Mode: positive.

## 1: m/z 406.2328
* {220.1081, 37} <C11H14N3O2+>
* {304.1655, 100} <C16H22N3O3+>
* {322.1763, 99} <C16H24N3O4+>
* {406.2332, 11} <C21H32N3O5+ precursor>
ID: Best formula C21H31N3O5 as [M+H]+; not identified further. Elutes at 2.8 min.

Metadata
Organism or sample type: Homo sapiens
Instrument: LTQ Orbitrap Velos
Sample metadata: method: lipidomics, positive mode; material: Calu-3 2B4 cells; treatment: MERS-CoV delta4b mutant infection; time: 0 hours
Project: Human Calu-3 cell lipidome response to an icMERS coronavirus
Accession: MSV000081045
